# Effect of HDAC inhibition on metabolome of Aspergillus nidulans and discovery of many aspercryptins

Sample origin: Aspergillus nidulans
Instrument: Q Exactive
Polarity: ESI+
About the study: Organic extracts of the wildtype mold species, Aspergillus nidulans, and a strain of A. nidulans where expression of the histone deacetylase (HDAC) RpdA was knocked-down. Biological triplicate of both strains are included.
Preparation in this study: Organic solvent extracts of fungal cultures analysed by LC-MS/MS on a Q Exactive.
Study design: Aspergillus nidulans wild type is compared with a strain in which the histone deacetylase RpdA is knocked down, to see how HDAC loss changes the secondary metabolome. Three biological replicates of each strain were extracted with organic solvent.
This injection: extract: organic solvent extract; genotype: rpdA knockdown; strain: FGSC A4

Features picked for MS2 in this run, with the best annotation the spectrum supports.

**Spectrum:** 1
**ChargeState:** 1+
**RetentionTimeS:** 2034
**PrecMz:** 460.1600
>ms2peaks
101.071 -- 116
128.082 -- 89
129.066 -- 96
139.039 -- 93 C7H7O3+
141.055 -- 213 C7H9O3+
146.092 -- 160
167.070 -- 67 C9H11O3+
179.070 -- 72 C10H11O3+
226.082 -- 130
227.086 -- 90 C18H11+
259.097 -- 505 C15H15O4+
273.076 -- 60 C15H13O5+ (C8H13NO4 lost)
275.091 -- 67 C15H15O5+ (C8H11NO4 lost)
285.076 -- 352 C16H13O5+ (C7H13NO4 lost)
286.084 -- 464 C16H14O5+•
287.091 -- 1000 C16H15O5+ (C7H11NO4 lost)
301.071 -- 84 C16H13O6+ (C7H13NO3 lost)
303.086 -- 240 C16H15O6+ (C7H11NO3 lost)
304.094 -- 198 C16H16O6+•
305.102 -- 76 C16H17O6+ (C7H9NO3 lost)
375.086 -- 71 C22H15O6+ (CH11NO3 lost)
379.118 -- 68 C22H19O6+ (CH7NO3 lost)
393.097 -- 73 C22H17O7+ (CH9NO2 lost)
397.129 -- 126 C22H21O7+ (CH5NO2 lost)
407.113 -- 63 C23H19O7+ (2 H2O + NH3 lost)
419.072 -- 100
425.123 -- 224 C23H21O8+ (H2O + NH3 lost)
443.134 -- 316 C23H23O9+ (NH3 lost)
ID: C23H26NO9+; most likely C23H22O9 as [M+NH4]+. No structure assigned.

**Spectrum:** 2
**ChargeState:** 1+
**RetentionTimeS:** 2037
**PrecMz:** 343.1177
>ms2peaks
101.024 -- 175 C4H5O3+
119.034 -- 73 C4H7O4+
127.039 -- 45 C6H7O3+
163.075 -- 168 C10H11O2+ (C9H8O4 lost)
167.070 -- 362 C9H11O3+ (C10H8O3 lost)
175.075 -- 42 C11H11O2+ (C8H8O4 lost)
179.070 -- 45 C10H11O3+ (C9H8O3 lost)
191.070 -- 43 C11H11O3+ (C8H8O3 lost)
204.078 -- 52
205.086 -- 267 C12H13O3+ (C7H6O3 lost)
255.102 -- 95 C16H15O3+ (C3H4O3 lost)
281.081 -- 154 C17H13O4+ (C2H6O2 lost)
282.089 -- 113 C17H14O4+•
283.096 -- 356 C17H15O4+ (C2H4O2 lost)
287.127 -- 52 C17H19O4+ (C2O2 lost)
296.068 -- 49
297.112 -- 166 C18H17O4+ (CH2O2 lost)
300.099 -- 42
301.141 -- 123
310.083 -- 72
311.091 -- 715 C18H15O5+ (CH4O lost)
312.096 -- 46
313.071 -- 86 C17H13O6+ (C2H6 lost)
315.122 -- 131 C18H19O5+ (CO lost)
325.107 -- 1000 C19H17O5+ (H2O lost)
326.110 -- 61
328.094 -- 205 C18H16O6+•
343.117 -- 730 C19H19O6+ precursor
ID: C19H19O6+; most likely C19H18O6 as [M+H]+. No structure assigned.

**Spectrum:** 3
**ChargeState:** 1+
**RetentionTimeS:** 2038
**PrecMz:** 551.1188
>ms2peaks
123.044 -- 81 C7H7O2+
231.029 -- 95 C12H7O5+
245.044 -- 188 C13H9O5+
259.060 -- 96 C14H11O5+
287.055 -- 227 C15H11O6+
349.071 -- 100 C20H13O6+
365.065 -- 608 C20H13O7+ (C8H10O5 lost)
366.073 -- 1000 C20H14O7+•
367.078 -- 419
377.065 -- 152 C21H13O7+ (C7H10O5 lost)
378.070 -- 72
381.060 -- 167 C20H13O8+ (C8H10O4 lost)
382.067 -- 289 C20H14O8+•
383.076 -- 795 C20H15O8+ (C8H8O4 lost)
393.060 -- 253 C21H13O8+ (C7H10O4 lost)
394.068 -- 458 C21H14O8+•
395.074 -- 317
459.107 -- 148 C26H19O8+ (C2H4O4 lost)
461.123 -- 79 C26H21O8+ (C2H2O4 lost)
487.102 -- 295 C27H19O9+ (CH2O2 + H2O lost)
489.118 -- 103 C27H21O9+ (CH2O3 lost)
505.113 -- 400 C27H21O10+ (CH2O2 lost)
506.116 -- 131
515.097 -- 332 C28H19O10+ (2 H2O lost)
516.101 -- 103
517.113 -- 83
532.096 -- 206
533.106 -- 232
ID: C28H23O12+; most likely C28H22O12 as [M+H]+. No structure assigned.

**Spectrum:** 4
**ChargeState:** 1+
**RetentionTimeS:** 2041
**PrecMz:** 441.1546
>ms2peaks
151.075 -- 702 C9H11O2+
179.070 -- 1000 C10H11O3+
180.074 -- 33
256.109 -- 90
423.071 -- 40
423.144 -- 171 C24H23O7+ (H2O lost)
ID: The ion is best explained as C24H25O8+.

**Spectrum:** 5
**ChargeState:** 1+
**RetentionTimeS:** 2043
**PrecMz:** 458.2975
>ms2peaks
84.045 -- 254 C4H6NO+
87.056 -- 193 C3H7N2O+
101.071 -- 689 C4H9N2O+
115.050 -- 271 C4H7N2O2+
128.082 -- 474 C5H10N3O+
129.066 -- 513 C5H9N2O2+
146.092 -- 938 C5H12N3O2+
151.075 -- 234 C9H11O2+
157.061 -- 150 C6H9N2O3+
163.148 -- 118 C12H19+
179.070 -- 801 C10H11O3+
180.074 -- 146
181.159 -- 121 C12H21O+
198.185 -- 251 C12H24NO+
208.072 -- 53 C9H10N3O3+
209.056 -- 48 C9H9N2O4+
225.099 -- 45 C9H13N4O3+
226.082 -- 1000 C9H12N3O4+
285.217 -- 149
287.091 -- 45
295.202 -- 165 C16H27N2O3+ (C5H13N3O3 lost)
301.107 -- 64
313.212 -- 387
330.239 -- 51 C16H32N3O4+ (C5H8N2O2 lost)
381.060 -- 48
406.234 -- 85
424.244 -- 104
441.270 -- 79 C21H37N4O6+ (NH3 lost)
ID: C21H40N5O6+; most likely C21H39N5O6 as [M+H]+. No structure assigned.
Chance of each structure for C21H39N5O6 [M+H]+: Penicimutalide G, CCCCCCCCCC(O)CC(=O)NC(CC(N)=O)C(=O)NC(CCC(N)=O)C(N)=O: 0.51; none of these: 0.49

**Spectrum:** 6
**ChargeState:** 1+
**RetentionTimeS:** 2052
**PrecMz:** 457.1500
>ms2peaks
141.055 -- 37
151.075 -- 278 C9H11O2+
164.047 -- 51
165.055 -- 110 C9H9O3+
179.070 -- 1000 C10H11O3+
180.074 -- 40
243.102 -- 77 C15H15O3+
255.101 -- 62 C16H15O3+
271.060 -- 47 C15H11O5+ (C9H14O4 lost)
271.096 -- 69 C16H15O4+ (C8H10O5 lost)
275.055 -- 142 C14H11O6+ (C10H14O3 lost)
276.059 -- 39
287.091 -- 65 C16H15O5+ (C8H10O4 lost)
299.091 -- 45 C17H15O5+ (C7H10O4 lost)
301.107 -- 86 C17H17O5+ (C7H8O4 lost)
393.133 -- 33
395.149 -- 37
421.055 -- 50
ID: Tentative composition C24H25O9+.

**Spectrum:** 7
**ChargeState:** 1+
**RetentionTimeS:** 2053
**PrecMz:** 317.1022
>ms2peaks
151.075 -- 46 C9H11O2+ (C8H6O4 lost)
179.070 -- 77 C10H11O3+ (C7H6O3 lost)
257.081 -- 1000 C15H13O4+ (C2H4O2 lost)
258.084 -- 36
274.071 -- 36
299.092 -- 33
299.128 -- 147
317.102 -- 196 C17H17O6+ precursor
ID: C17H17O6+; most likely C17H16O6 as [M+H]+. No structure assigned.

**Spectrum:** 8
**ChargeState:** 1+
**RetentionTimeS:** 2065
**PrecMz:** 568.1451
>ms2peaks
123.044 -- 95 C7H7O2+
243.065 -- 83 C14H11O4+
245.044 -- 127 C13H9O5+
259.060 -- 151 C14H11O5+
353.066 -- 79 C19H13O7+
365.065 -- 303 C20H13O7+
366.073 -- 241 C20H14O7+•
367.081 -- 148 C20H15O7+
381.060 -- 111 C20H13O8+ (C8H13NO4 lost)
382.068 -- 128 C20H14O8+•
383.076 -- 1000 C20H15O8+ (C8H11NO4 lost)
393.061 -- 133 C21H13O8+ (C7H13NO4 lost)
394.068 -- 160 C21H14O8+•
395.076 -- 209 C21H15O8+ (C7H11NO4 lost)
411.071 -- 107 C21H15O9+ (C7H11NO3 lost)
412.079 -- 94
459.107 -- 214 C26H19O8+ (C2H7NO4 lost)
461.123 -- 298 C26H21O8+ (C2H5NO4 lost)
471.107 -- 81 C27H19O8+ (CH7NO4 lost)
477.118 -- 108 C26H21O9+ (C2H5NO3 lost)
487.102 -- 398 C27H19O9+ (CH7NO3 lost)
489.118 -- 149 C27H21O9+ (CH5NO3 lost)
505.113 -- 742 C27H21O10+ (CH5NO2 lost)
506.116 -- 82
515.097 -- 632 C28H19O10+ (2 H2O + NH3 lost)
516.101 -- 80
533.108 -- 977 C28H21O11+ (H2O + NH3 lost)
534.111 -- 113
ID: C28H26NO12+; most likely C28H22O12 as [M+NH4]+. No structure assigned.

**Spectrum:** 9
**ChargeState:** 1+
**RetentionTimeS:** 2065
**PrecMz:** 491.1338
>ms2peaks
179.070 -- 40
334.083 -- 48
351.086 -- 103 C20H15O6+ (C7H8O3 lost)
352.094 -- 1000 C20H16O6+•
353.098 -- 67
417.133 -- 90 C25H21O6+ (C2H2O3 lost)
445.128 -- 406 C26H21O7+ (CH2O2 lost)
449.122 -- 34
463.139 -- 158 C26H23O8+ (CO lost)
473.123 -- 255 C27H21O8+ (H2O lost)
491.133 -- 947 C27H23O9+ precursor
ID: C27H23O9+; most likely C27H22O9 as [M+H]+. No structure assigned.

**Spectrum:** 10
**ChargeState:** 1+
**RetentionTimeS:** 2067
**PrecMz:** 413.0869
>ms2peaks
109.029 -- 110 C6H5O2+
165.055 -- 39
231.065 -- 33
259.060 -- 349 C14H11O5+ (C7H6O4 lost)
260.068 -- 84
275.055 -- 322 C14H11O6+ (C7H6O3 lost)
276.062 -- 45
287.055 -- 92 C15H11O6+ (C6H6O3 lost)
295.096 -- 102 C18H15O4+ (C3H2O5 lost)
305.081 -- 30
311.091 -- 65 C18H15O5+ (C3H2O4 lost)
323.091 -- 398 C19H15O5+ (C2H2O4 lost)
333.076 -- 61 C20H13O5+ (CH4O4 lost)
339.086 -- 49 C19H15O6+ (C2H2O3 lost)
349.071 -- 32
351.086 -- 1000 C20H15O6+ (CH2O3 lost)
352.089 -- 69
367.081 -- 54 C20H15O7+ (CH2O2 lost)
369.097 -- 88 C20H17O7+ (CO2 lost)
379.081 -- 40
395.077 -- 34
397.092 -- 296
ID: Ion formula C21H17O9+; adduct and structure open.

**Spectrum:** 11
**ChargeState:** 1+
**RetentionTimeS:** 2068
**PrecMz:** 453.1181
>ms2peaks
151.075 -- 38
165.055 -- 34
178.062 -- 866 C10H10O3+•
179.070 -- 711 C10H11O3+
249.039 -- 38
255.065 -- 53 C15H11O4+ (C9H10O5 lost)
271.097 -- 34
275.055 -- 1000 C14H11O6+ (C10H10O3 lost)
276.063 -- 95
283.060 -- 54 C16H11O5+ (C8H10O4 lost)
287.055 -- 32
289.034 -- 34
299.091 -- 92 C17H15O5+ (C7H6O4 lost)
300.099 -- 83
301.070 -- 42 C16H13O6+ (C8H8O3 lost)
315.086 -- 45 C17H15O6+ (C7H6O3 lost)
407.076 -- 125 C22H15O8+ (C2H6O lost)
407.112 -- 33
408.116 -- 50
435.071 -- 70
435.107 -- 74 C24H19O8+ (H2O lost)
453.115 -- 94 C24H21O9+ precursor
ID: Ion formula C24H21O9+; adduct and structure open.

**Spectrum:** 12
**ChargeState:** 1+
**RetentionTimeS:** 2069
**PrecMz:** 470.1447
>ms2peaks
178.062 -- 820 C10H10O3+•
179.070 -- 954 C10H11O3+
275.055 -- 1000 C14H11O6+ (C10H13NO3 lost)
276.062 -- 56
299.091 -- 84 C17H15O5+ (C7H9NO4 lost)
300.099 -- 45
315.086 -- 32
435.108 -- 31
453.118 -- 201 C24H21O9+ (NH3 lost)
ID: C24H24NO9+; most likely C24H20O9 as [M+NH4]+. No structure assigned.

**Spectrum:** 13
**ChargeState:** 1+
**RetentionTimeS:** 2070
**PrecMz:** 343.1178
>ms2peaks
101.024 -- 46 C4H5O3+
163.075 -- 60 C10H11O2+ (C9H8O4 lost)
167.070 -- 35
204.078 -- 31
205.086 -- 191 C12H13O3+ (C7H6O3 lost)
265.086 -- 46 C17H13O3+ (C2H6O3 lost)
282.088 -- 41
283.096 -- 85 C17H15O4+ (C2H4O2 lost)
297.112 -- 45 C18H17O4+ (CH2O2 lost)
301.141 -- 51
310.083 -- 62
311.091 -- 149 C18H15O5+ (CH4O lost)
313.107 -- 43 C18H17O5+ (CH2O lost)
315.123 -- 50 C18H19O5+ (CO lost)
325.068 -- 87
325.107 -- 1000 C19H17O5+ (H2O lost)
326.110 -- 49
328.094 -- 42
343.117 -- 232 C19H19O6+ precursor
ID: C19H19O6+; most likely C19H18O6 as [M+H]+. No structure assigned.

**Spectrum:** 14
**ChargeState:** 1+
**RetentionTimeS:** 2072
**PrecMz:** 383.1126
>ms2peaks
137.060 -- 34
151.039 -- 131 C8H7O3+
179.070 -- 54 C10H11O3+
205.049 -- 178 C11H9O4+ (C10H10O3 lost)
215.070 -- 49 C13H11O3+ (C8H8O4 lost)
216.078 -- 39
217.086 -- 83 C13H13O3+ (C8H6O4 lost)
227.070 -- 96 C14H11O3+ (C7H8O4 lost)
233.081 -- 45 C13H13O4+ (C8H6O3 lost)
243.065 -- 50 C14H11O4+ (C7H8O3 lost)
244.073 -- 110 C14H12O4+•
245.081 -- 657 C14H13O4+ (C7H6O3 lost)
247.144 -- 51
259.024 -- 41 C13H7O6+ (C8H12O lost)
259.060 -- 74 C14H11O5+ (C7H8O2 lost)
299.055 -- 31
319.096 -- 37
337.107 -- 206 C20H17O5+ (CH2O2 lost)
347.091 -- 36
350.078 -- 54
355.081 -- 36
365.065 -- 43
365.102 -- 1000 C21H17O6+ (H2O lost)
366.105 -- 45
383.112 -- 150 C21H19O7+ precursor
ID: Ion formula C21H19O7+; adduct and structure open.

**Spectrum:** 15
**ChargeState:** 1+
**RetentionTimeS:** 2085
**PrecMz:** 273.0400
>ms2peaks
161.060 -- 14
217.050 -- 76 C12H9O4+ (C2O2 lost)
245.044 -- 380 C13H9O5+ (CO lost)
245.080 -- 13
246.048 -- 13
255.065 -- 25
273.039 -- 1000 C14H9O6+ precursor
ID: Ion formula C14H9O6+; adduct and structure open. Possibly formed in the source.

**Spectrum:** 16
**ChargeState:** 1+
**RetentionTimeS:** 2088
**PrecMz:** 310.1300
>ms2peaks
59.050 -- 42 C3H7O+
101.060 -- 33
109.029 -- 243 C6H5O2+
111.044 -- 56 C6H7O2+ (C9H13NO4 lost)
123.044 -- 314 C7H7O2+ (C8H13NO4 lost)
125.060 -- 95 C7H9O2+ (C8H11NO4 lost)
139.039 -- 54 C7H7O3+ (C8H13NO3 lost)
141.055 -- 140 C7H9O3+ (C8H11NO3 lost)
153.055 -- 50 C8H9O3+ (C7H11NO3 lost)
155.070 -- 508 C8H11O3+ (C7H9NO3 lost)
169.049 -- 153 C8H9O4+ (C7H11NO2 lost)
177.091 -- 54 C11H13O2+ (C4H7NO4 lost)
205.086 -- 43 C12H13O3+ (C3H7NO3 lost)
215.070 -- 70 C13H11O3+ (C2H9NO3 lost)
233.081 -- 494 C13H13O4+ (C2H7NO2 lost)
243.065 -- 58 C14H11O4+ (CH9NO2 lost)
247.096 -- 567 C14H15O4+ (CH5NO2 lost)
259.060 -- 39
261.076 -- 432 C14H13O5+ (CH7NO lost)
273.039 -- 171
274.042 -- 72
275.091 -- 1000 C15H15O5+ (H2O + NH3 lost)
276.095 -- 45
293.102 -- 66 C15H17O6+ (NH3 lost)
ID: C15H20NO6+; most likely C15H16O6 as [M+NH4]+. No structure assigned.

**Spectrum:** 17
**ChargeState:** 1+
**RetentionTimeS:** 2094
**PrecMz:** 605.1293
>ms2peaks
151.075 -- 62 C9H11O2+
179.070 -- 82 C10H11O3+
195.065 -- 294 C10H11O4+
231.029 -- 58 C12H7O5+
245.044 -- 87 C13H9O5+
259.024 -- 59 C13H7O6+
275.055 -- 35
325.107 -- 44 C19H17O5+
331.078 -- 61
337.070 -- 46 C19H13O6+
349.023 -- 39
365.066 -- 378 C20H13O7+
383.076 -- 1000 C20H15O8+
384.080 -- 62
393.060 -- 247 C21H13O8+
394.067 -- 80
395.076 -- 62 C21H15O8+
411.071 -- 56 C21H15O9+ (C10H10O4 lost)
472.079 -- 65
473.110 -- 58 C23H21O11+ (C8H4O2 lost)
474.113 -- 32
489.081 -- 142 C26H17O10+ (C5H8O3 lost)
541.113 -- 46 C30H21O10+ (CH2O2 + H2O lost)
569.107 -- 128 C31H21O11+ (2 H2O lost)
587.118 -- 55 C31H23O12+ (H2O lost)
ID: C31H25O13+; most likely C31H24O13 as [M+H]+. No structure assigned.

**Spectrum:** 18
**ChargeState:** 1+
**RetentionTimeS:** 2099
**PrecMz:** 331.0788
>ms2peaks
91.055 -- 119 C7H7+
92.058 -- 12
98.985 -- 115
133.026 -- 23 C6H6NaO2+ (C9H10O5 lost)
137.060 -- 13 C8H9O2+ (C7H7NaO5 lost)
149.023 -- 74 C8H5O3+ (C7H11NaO4 lost)
151.075 -- 22 C9H11O2+ (C6H5NaO5 lost)
163.037 -- 43 C7H8NaO3+ (C8H8O4 lost)
167.070 -- 15 C9H11O3+ (C6H5NaO4 lost)
176.989 -- 22
179.070 -- 11
191.032 -- 286 C8H8NaO4+ (C7H8O3 lost)
192.040 -- 41 C8H9NaO4+•
222.076 -- 19
243.102 -- 39
271.060 -- 15 C15H11O5+ (H5NaO2 lost)
271.096 -- 36
281.081 -- 12
285.113 -- 13
291.050 -- 17
299.055 -- 26
299.091 -- 66
303.087 -- 11
308.900 -- 19
313.070 -- 18 C15H14NaO6+ (H2O lost)
313.107 -- 28
314.049 -- 12
331.079 -- 1000 C15H16NaO7+ precursor
ID: C15H16NaO7+; most likely C15H16O7 as [M+Na]+. No structure assigned.

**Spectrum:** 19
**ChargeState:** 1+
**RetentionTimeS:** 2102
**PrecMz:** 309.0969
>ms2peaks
109.029 -- 1000 C6H5O2+
113.060 -- 37
123.044 -- 68 C7H7O2+ (C8H10O5 lost)
141.055 -- 385 C7H9O3+ (C8H8O4 lost)
155.070 -- 37
169.050 -- 630 C8H9O4+ (C7H8O3 lost)
195.029 -- 59 C9H7O5+ (C6H10O2 lost)
209.044 -- 130 C10H9O5+ (C5H8O2 lost)
231.065 -- 165 C13H11O4+ (C2H6O3 lost)
233.081 -- 39
245.044 -- 42 C13H9O5+ (C2H8O2 lost)
247.096 -- 42 C14H15O4+ (CH2O3 lost)
249.076 -- 44 C13H13O5+ (C2H4O2 lost)
259.060 -- 188 C14H11O5+ (CH6O2 lost)
261.076 -- 35
262.144 -- 128
263.147 -- 31
273.039 -- 226
275.091 -- 80
277.071 -- 31
291.050 -- 87
ID: Ion formula C15H17O7+; adduct and structure open.

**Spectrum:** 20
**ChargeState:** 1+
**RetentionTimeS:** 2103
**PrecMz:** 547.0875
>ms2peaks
245.045 -- 176 C13H9O5+
273.039 -- 89 C14H9O6+
275.055 -- 137 C14H11O6+
301.034 -- 119 C15H9O7+
319.045 -- 95 C15H11O8+
333.076 -- 73 C20H13O5+
334.084 -- 73
473.087 -- 41 C26H17O9+ (C2H2O3 lost)
501.082 -- 150 C27H17O10+ (CH2O2 lost)
519.092 -- 116 C27H19O11+ (CO lost)
529.077 -- 1000 C28H17O11+ (H2O lost)
530.080 -- 63
547.088 -- 65 C28H19O12+ precursor
ID: C28H19O12+; most likely C28H18O12 as [M+H]+. No structure assigned.
Chance of each structure for C28H18O12 [M+H]+: Ustilaginoidin C, O=c1cc(CO)oc2cc3c(-c4c(O)cc(O)c5c(O)c6c(=O)cc(CO)oc6cc45)c(O)cc(O)c3c(O)c12: 0.07; Verrulactone B, COc1cc(O)c2c(=O)oc3c(-c4c(O)c(O)cc5oc(=O)c6c(O)cc(OC)cc6c45)c(O)c(O)cc3c2c1: 0.07; Cc1cc(O)c2c(O)c3c(O)c(O)c(=O)c(-c4c(=O)cc(O)c5c(O)c6c(O)cc(CO)oc6cc45)c3cc2o1 (in silico): 0.06; none of these: 0.80

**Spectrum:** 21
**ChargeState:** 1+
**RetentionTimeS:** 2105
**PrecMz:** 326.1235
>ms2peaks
109.029 -- 566 C6H5O2+
141.055 -- 321 C7H9O3+ (C8H11NO4 lost)
169.049 -- 1000 C8H9O4+ (C7H11NO3 lost)
209.044 -- 234 C10H9O5+ (C5H11NO2 lost)
259.060 -- 42 C14H11O5+ (CH9NO2 lost)
263.091 -- 35
ID: Ion formula C15H20NO7+; adduct and structure open.

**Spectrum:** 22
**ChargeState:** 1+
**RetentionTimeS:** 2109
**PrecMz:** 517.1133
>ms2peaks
151.039 -- 21 C8H7O3+
259.060 -- 62 C14H11O5+
271.060 -- 33 C15H11O5+
293.081 -- 20 C18H13O4+
323.092 -- 19 C19H15O5+ (C9H6O5 lost)
336.062 -- 20 C19H12O6+•
337.070 -- 27 C19H13O6+ (C9H8O4 lost)
349.071 -- 87 C20H13O6+ (C8H8O4 lost)
350.078 -- 52 C20H14O6+•
351.085 -- 20
361.070 -- 31 C21H13O6+ (C7H8O4 lost)
362.078 -- 34 C21H14O6+•
364.094 -- 24 C21H16O6+•
365.065 -- 31 C20H13O7+ (C8H8O3 lost)
377.066 -- 37 C21H13O7+ (C7H8O3 lost)
378.073 -- 127 C21H14O7+•
379.081 -- 86 C21H15O7+ (C7H6O3 lost)
393.060 -- 73 C21H13O8+ (C7H8O2 lost)
394.068 -- 59 C21H14O8+•
395.076 -- 27 C21H15O8+ (C7H6O2 lost)
443.113 -- 17 C26H19O7+ (C2H2O3 lost)
453.097 -- 27 C27H17O7+ (CH2O2 + H2O lost)
471.107 -- 106 C27H19O8+ (CH2O2 lost)
481.091 -- 44 C28H17O8+ (2 H2O lost)
482.099 -- 35 C28H18O8+•
489.117 -- 48 C27H21O9+ (CO lost)
499.102 -- 150 C28H19O9+ (H2O lost)
517.112 -- 1000 C28H21O10+ precursor
ID: Ion formula C28H21O10+; adduct and structure open. This ion alone may not settle the call.
